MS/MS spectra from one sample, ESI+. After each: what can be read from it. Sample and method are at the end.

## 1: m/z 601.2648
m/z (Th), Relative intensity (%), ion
224.1030, 11.71, C10H14N3O3+
225.1074, 9.21, C7H17N2O6+
227.1216, 9.30, C7H19N2O6+
241.0967, 8.54, C14H13N2O2+
255.1127, 93.70, C15H15N2O2+
256.1136, 17.57, 
267.1148, 10.33, 
283.1091, 15.60, 
284.1227, 8.54, C12H18N3O5+
285.1223, 56.25, C16H17N2O3+
286.1277, 9.48, 
299.1376, 22.57, C17H19N2O3+
300.1460, 16.59, 
301.1153, 100.00, 
301.1506, 33.20, 
302.1195, 23.69, 
393.1529, 10.28, C21H21N4O4+
601.2610, 10.82, C33H37N4O7+ (precursor)
Result: Likely formula C33H36N4O7 ([M+H]+, ion C33H37N4O7+). Class: Tetrapyrroles and derivatives. RT 229 s.

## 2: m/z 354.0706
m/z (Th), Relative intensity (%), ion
108.0435, 20.63, 
110.0589, 21.53, C6H8NO+
124.0415, 5.40, 
126.0547, 100.00, 
127.0583, 9.27, 
136.0488, 9.83, 
138.0538, 36.67, 
140.0172, 10.21, 
156.0659, 6.01, 
170.0262, 83.54, 
172.0199, 8.67, 
185.0506, 65.53, 
186.0559, 7.38, 
206.9776, 5.40, 
216.0182, 5.83, 
278.0803, 8.11, 
306.0737, 6.18, 
354.0740, 15.41, C15H14F2N3O3S+ (precursor)
Result: [M+H]+ of C15H13F2N3O3S. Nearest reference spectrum 4'-O-Demethyl pantoprazole sulfide, COc1c(CSc2nc3ccc(OC(F)F)cc3[nH]2)[nH]ccc1=O; the fit is partial, so an isomer is as likely. RT 231 s.

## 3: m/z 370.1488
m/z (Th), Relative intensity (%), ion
94.0639, 7.00, C6H8N+
120.0435, 100.00, C7H6NO+
121.0466, 9.71, 
138.0549, 57.42, C7H8NO2+
139.0577, 3.49, 
150.1260, 3.16, 
159.1168, 4.00, C12H15+
163.0746, 3.33, 
176.1064, 48.44, C11H14NO+
177.1089, 6.48, 
194.1167, 34.77, C11H16NO2+
195.1213, 4.90, 
205.1227, 5.55, C13H17O2+
261.0261, 4.71, 
370.1498, 17.38, C17H24NO8+ (precursor)
Result: Likely formula C17H23NO8 ([M+H]+, ion C17H24NO8+). Class: Organooxygen compounds. RT 235 s.
Chance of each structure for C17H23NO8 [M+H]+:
  0.14 CCCCNc1ccc(C(=O)OC2OC(C(=O)O)C(O)C(O)C2O)cc1 (in silico)
  0.03 CCCCN(C(=O)OC1OC(C(=O)O)C(O)C(O)C1O)c1ccccc1 (in silico)
  0.83 other

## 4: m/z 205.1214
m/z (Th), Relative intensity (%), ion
91.0534, 24.84, C7H7+
92.0557, 3.39, 
103.0535, 6.97, C8H7+
105.0664, 7.23, 
107.0481, 70.26, C7H7O+ (loss of C6H10O)
108.0516, 6.64, 
115.0539, 28.08, C9H7+ (loss of C4H10O2)
116.0607, 7.54, 
117.0688, 100.00, C9H9+ (loss of C4H8O2)
118.0745, 20.53, 
119.0845, 6.87, C9H11+ (loss of C4H6O2)
128.0619, 4.31, 
129.0701, 11.07, C10H9+ (loss of C3H8O2)
130.0749, 9.24, 
131.0855, 14.14, C10H11+ (loss of C3H6O2)
145.0651, 6.88, C10H9O+ (loss of C3H8O)
159.1155, 14.14, C12H15+ (loss of CH2O2)
163.0714, 4.33, 
Result: The ion is C13H17O2+. RT 236 s.

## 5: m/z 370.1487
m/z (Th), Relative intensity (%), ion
94.0651, 4.79, C6H8N+
120.0435, 100.00, C7H6NO+
121.0464, 5.77, 
138.0541, 41.02, C7H8NO2+
139.0573, 3.77, 
176.1068, 31.84, C11H14NO+
177.1108, 3.67, 
194.1172, 26.56, C11H16NO2+
278.0699, 3.86, 
370.1486, 22.73, C17H24NO8+ (precursor)
Result: Likely formula C17H23NO8 ([M+H]+, ion C17H24NO8+). Class: Organooxygen compounds. RT 237 s.
Chance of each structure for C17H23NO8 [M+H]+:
  0.14 CCCCNc1ccc(C(=O)OC2OC(C(=O)O)C(O)C(O)C2O)cc1 (in silico)
  0.03 CCCCN(C(=O)OC1OC(C(=O)O)C(O)C(O)C1O)c1ccccc1 (in silico)
  0.83 other

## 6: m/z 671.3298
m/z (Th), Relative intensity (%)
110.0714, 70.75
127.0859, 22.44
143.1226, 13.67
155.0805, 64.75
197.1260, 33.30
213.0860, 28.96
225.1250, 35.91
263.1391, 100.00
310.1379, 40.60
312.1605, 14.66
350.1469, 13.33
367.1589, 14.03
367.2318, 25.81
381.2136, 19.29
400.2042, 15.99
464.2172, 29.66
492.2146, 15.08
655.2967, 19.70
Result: Unassigned. RT 238 s.

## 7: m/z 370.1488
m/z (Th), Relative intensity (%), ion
94.0652, 7.56, C6H8N+
120.0437, 13.84, C7H6NO+
138.0539, 100.00, C7H8NO2+
139.0569, 6.93, 
176.1064, 4.29, C11H14NO+
194.1166, 94.53, C11H16NO2+
195.1196, 9.64, 
Result: Likely formula C17H23NO8 ([M+H]+, ion C17H24NO8+). Class: Organooxygen compounds. RT 243 s.
Chance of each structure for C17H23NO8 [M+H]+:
  0.14 CCCCNc1ccc(C(=O)OC2OC(C(=O)O)C(O)C(O)C2O)cc1 (in silico)
  0.03 CCCCN(C(=O)OC1OC(C(=O)O)C(O)C(O)C1O)c1ccccc1 (in silico)
  0.83 other

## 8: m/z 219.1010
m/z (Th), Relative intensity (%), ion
107.0493, 26.66, C7H7O+
115.0529, 18.48, C9H7+
117.0690, 47.97, C9H9+
128.0634, 13.56, 
129.0689, 31.88, C10H9+ (loss of C3H6O3)
131.0482, 20.14, C9H7O+ (loss of C4H8O2)
145.0649, 13.06, C10H9O+ (loss of C3H6O2)
145.0990, 49.24, C11H13+ (loss of C2H2O3)
146.0721, 20.19, 
153.0704, 22.12, C12H9+ (loss of CH6O3)
154.0758, 17.40, 
155.0852, 100.00, C12H11+ (loss of CH2O2 + H2O)
156.0912, 14.53, 
158.0729, 23.10, 
163.0748, 36.18, C10H11O2+ (loss of C3H4O)
173.0960, 80.27, C12H13O+ (loss of CH2O2)
174.0978, 16.43, 
219.0995, 11.98, C13H15O3+ (precursor)
Result: The ion is C13H15O3+. RT 243 s.

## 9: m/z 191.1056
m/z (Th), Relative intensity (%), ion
91.0542, 22.99, C7H7+
104.0581, 6.07, 
105.0707, 6.56, C8H9+ (loss of C4H6O2)
107.0470, 14.38, C7H7O+ (loss of C5H8O)
115.0528, 31.69, C9H7+ (loss of C3H8O2)
116.0581, 6.32, 
116.9986, 5.83, 
117.0688, 100.00, C9H9+ (loss of C3H6O2)
118.0757, 31.20, 
128.0630, 8.21, 
129.0669, 6.56, 
130.0729, 4.71, 
145.0998, 16.14, C11H13+ (loss of CH2O2)
155.0596, 4.28, 
163.0408, 3.74, 
Result: The ion is C12H15O2+. RT 243 s.

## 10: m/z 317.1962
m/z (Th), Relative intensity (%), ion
95.0485, 28.34, C6H7O+
97.0272, 3.20, 
97.0650, 14.73, C6H9O+
113.0592, 24.13, C6H9O2+
123.0425, 5.46, C7H7O2+
125.0232, 21.13, C6H5O3+
141.0541, 100.00, C7H9O3+
142.0580, 8.42, 
159.0656, 5.42, C7H11O4+
167.0326, 6.05, C8H7O4+
169.0494, 78.96, C8H9O4+
170.0545, 6.87, 
Result: Likely formula C16H28O6 ([M+H]+, ion C16H29O6+). RT 349 s.

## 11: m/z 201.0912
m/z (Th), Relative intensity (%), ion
103.0536, 6.44, C8H7+ (loss of C5H6O2)
105.0686, 17.24, C8H9+ (loss of C5H4O2)
115.0525, 13.61, C9H7+ (loss of C4H6O2)
116.0590, 10.99, 
117.0690, 44.51, C9H9+ (loss of C4H4O2)
128.0591, 13.51, 
129.0701, 14.43, C10H9+ (loss of C3H4O2)
130.0776, 23.49, 
131.0490, 11.91, C9H7O+ (loss of C4H6O)
131.0834, 35.79, C10H11+ (loss of C3H2O2)
132.0902, 7.26, 
143.0816, 14.14, 
144.0882, 5.91, 
145.1015, 100.00, C11H13+ (loss of C2O2)
146.1057, 13.81, 
155.0793, 8.09, 
173.0940, 37.87, C12H13O+ (loss of CO)
174.0995, 7.17, 
Result: The ion is C13H13O2+. RT 358 s.

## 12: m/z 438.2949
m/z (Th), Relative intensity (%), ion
85.1009, 4.05, C6H13+
98.9843, 13.42, H4O4P+
107.0791, 4.75, 
121.0976, 4.50, 
155.0122, 10.57, 
184.0695, 8.17, 
264.2697, 4.00, C18H34N+
266.2841, 100.00, C18H36N+
267.2578, 4.46, 
267.2852, 24.69, 
269.2305, 4.38, 
284.2931, 24.28, C18H38NO+
285.2948, 9.38, 
337.2703, 5.70, C21H37O3+
339.2108, 4.50, 
364.2570, 6.03, C18H39NO4P+ (loss of C3H6O2)
420.2766, 5.20, 
438.2951, 4.83, C21H45NO6P+ (precursor)
Result: Likely formula C21H44NO6P ([M+H]+, ion C21H45NO6P+). Class: Glycerophospholipids. RT 398 s.

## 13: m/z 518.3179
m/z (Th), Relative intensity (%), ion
104.1066, 10.27, C5H14NO+
146.9821, 3.45, 
184.0718, 100.00, 
313.2748, 4.57, 
459.2436, 12.62, C21H41NaO7P+ (loss of C3H9N)
460.2406, 3.45, 
Result: The ion is C24H50NNaO7P+. Class: Glycerophospholipids. RT 399 s.

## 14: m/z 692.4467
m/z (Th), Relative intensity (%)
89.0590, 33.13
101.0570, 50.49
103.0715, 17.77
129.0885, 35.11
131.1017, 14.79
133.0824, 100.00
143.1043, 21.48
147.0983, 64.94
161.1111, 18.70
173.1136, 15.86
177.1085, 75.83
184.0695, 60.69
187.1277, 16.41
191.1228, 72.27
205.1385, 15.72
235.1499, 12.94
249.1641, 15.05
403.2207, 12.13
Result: No annotation. RT 431 s.

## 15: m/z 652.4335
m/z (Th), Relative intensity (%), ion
89.0597, 9.06, 
101.0600, 7.55, C5H9O2+
103.0735, 5.71, C5H11O2+
115.0712, 4.33, 
129.0890, 7.99, C7H13O2+
131.1047, 3.46, 
133.0839, 15.05, 
143.1055, 11.70, C8H15O2+
147.1006, 16.09, C7H15O3+
177.1073, 11.11, 
184.0711, 100.00, C5H15NO4P+
185.0720, 7.29, 
187.1313, 4.28, C10H19O3+
191.1263, 9.72, C9H19O4+
199.0919, 3.27, 
205.1397, 7.11, 
227.1261, 3.09, 
Result: ether phosphatidylcholine; PC O-28:6; C36H62NO7P; [M+H]+. RT 458 s.

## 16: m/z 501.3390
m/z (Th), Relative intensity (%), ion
121.0642, 10.49, C8H9O+
149.0574, 34.47, 
151.0727, 13.89, 
167.0684, 100.00, C9H11O3+
168.0728, 10.50, 
169.0465, 8.87, 
169.0850, 7.07, C9H13O3+
177.0536, 7.20, C10H9O3+
195.0633, 41.43, C10H11O4+
196.0677, 6.29, 
197.0784, 7.67, C10H13O4+
213.0724, 10.91, 
223.0585, 24.43, C11H11O5+
223.1304, 29.49, C13H19O3+
241.0694, 15.20, C11H13O6+
251.1251, 52.98, C14H19O4+
252.1277, 7.45, 
499.3005, 11.96, 
Result: The ion is C27H49O8+. Another ion of the same compound would help confirm this. RT 497 s.

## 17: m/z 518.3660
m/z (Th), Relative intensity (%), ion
141.0526, 6.85, C7H9O3+
149.0589, 27.66, C9H9O2+
151.0741, 30.30, C9H11O2+
167.0685, 43.19, C9H11O3+
169.0484, 51.66, C8H9O4+
169.0839, 11.83, C9H13O3+
177.0529, 12.01, C10H9O3+
179.0685, 11.90, C10H11O3+
195.0638, 100.00, C10H11O4+
196.0675, 10.09, 
197.0791, 29.83, C10H13O4+
213.0747, 40.45, C10H13O5+
223.0586, 66.55, C11H11O5+
223.1320, 12.45, C13H19O3+
241.0696, 75.15, C11H13O6+
242.0730, 10.43, 
251.1257, 25.49, C14H19O4+
297.1301, 12.32, 
Result: Likely formula C27H48O8 ([M+NH4]+, ion C27H52NO8+). RT 499 s.

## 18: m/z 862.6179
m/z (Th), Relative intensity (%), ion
252.2667, 7.99, C17H34N+
264.2660, 100.00, C18H34N+
265.2693, 18.52, 
282.2763, 15.06, C18H36NO+
490.4935, 3.99, C33H64NO+
502.4922, 9.09, 
503.4962, 3.63, 
504.5069, 3.09, 
520.5042, 43.43, 
521.5073, 15.71, 
522.5089, 3.01, 
844.6102, 6.05, 
Result: [M+H]+ of Hex2Cer 18:1;O2/16:0, C46H87NO13; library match, given at the level the spectrum supports. Double-bond positions are not determined. RT 559 s.

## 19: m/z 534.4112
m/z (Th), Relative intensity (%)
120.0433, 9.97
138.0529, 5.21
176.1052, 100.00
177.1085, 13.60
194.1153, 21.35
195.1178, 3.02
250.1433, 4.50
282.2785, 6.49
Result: No annotation. RT 574 s.

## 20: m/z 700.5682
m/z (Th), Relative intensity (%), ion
252.2664, 11.22, C17H34N+
264.2664, 100.00, C18H34N+
265.2690, 18.01, 
282.2773, 12.98, C18H36NO+
502.4966, 4.06, C34H64NO+
520.5043, 7.96, C34H66NO2+
Result: hexosylceramide; HexCer 18:1;O2/16:0; C40H77NO8; [M+H]+. Double-bond positions are not determined. RT 580 s.

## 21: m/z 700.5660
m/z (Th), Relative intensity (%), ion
252.2666, 10.22, C17H34N+
264.2664, 100.00, C18H34N+
265.2685, 18.37, 
282.2756, 12.10, C18H36NO+
283.2812, 3.13, 
299.0595, 4.67, 
520.5056, 6.72, C34H66NO2+
521.5049, 3.37, 
682.5646, 3.13, 
Result: hexosylceramide; HexCer 18:1;O2/16:0; C40H77NO8; [M+H]+. Double-bond positions are not determined. RT 581 s.

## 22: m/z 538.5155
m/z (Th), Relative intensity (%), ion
236.2333, 5.84, 
252.2664, 17.38, C17H34N+
264.2663, 100.00, C18H34N+
265.2690, 16.91, 
282.2765, 21.74, C18H36NO+
283.2799, 4.08, 
Result: ceramide; Cer 18:1;O2/16:0; C34H67NO3; [M+H]+. Double-bond positions are not determined. RT 626 s.

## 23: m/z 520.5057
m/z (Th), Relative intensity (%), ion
236.2354, 9.86, C16H30N+
252.2610, 6.11, 
264.2653, 100.00, C18H34N+
265.2683, 20.10, 
282.2782, 21.24, C18H36NO+
333.1700, 3.96, 
391.3083, 3.24, 
Result: Fragments are those of a ceramide. Mass fits Cer 18:1;O2/16:0, C34H67NO3, as [M+H-H2O]+. RT 628 s.

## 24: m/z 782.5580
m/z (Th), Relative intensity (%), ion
95.0882, 3.70, 
125.0012, 5.23, 
146.9807, 13.84, C2H5NaO4P+
184.0721, 100.00, 
283.2614, 4.08, C18H35O2+
297.2829, 3.59, 
311.2881, 9.52, 
359.0298, 4.22, 
361.0144, 4.11, 
467.2430, 7.39, 
576.5107, 3.49, 
577.5121, 10.01, 
599.5090, 12.66, 
600.5001, 3.77, 
664.4985, 3.59, 
723.4909, 7.50, C39H73NaO8P+ (loss of C3H9N)
724.4942, 4.78, 
782.5604, 8.23, C42H82NNaO8P+ (precursor)
Result: The ion is C42H82NNaO8P+. Class: Glycerophospholipids. RT 633 s.

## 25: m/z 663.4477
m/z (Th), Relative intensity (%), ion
383.1360, 9.10, C22H24O4P+
439.2004, 33.28, C26H32O4P+
440.2025, 9.59, 
495.2609, 100.00, C30H40O4P+
496.2650, 28.61, 
497.2703, 5.53, 
551.2538, 3.40, 
551.3238, 52.20, C34H48O4P+
552.3301, 21.78, 
553.3177, 4.00, 
607.3868, 21.72, C38H56O4P+ (loss of C4H8)
608.3926, 7.50, 
663.4446, 6.80, C42H64O4P+ (precursor)
Result: The ion is C42H64O4P+. Class: Organic phosphoric acids and derivatives. RT 639 s.

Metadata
Source: Homo sapiens
MS platform: maXis
Run details: material: plasma
Data set: S aureus infection biomarkers
Accession: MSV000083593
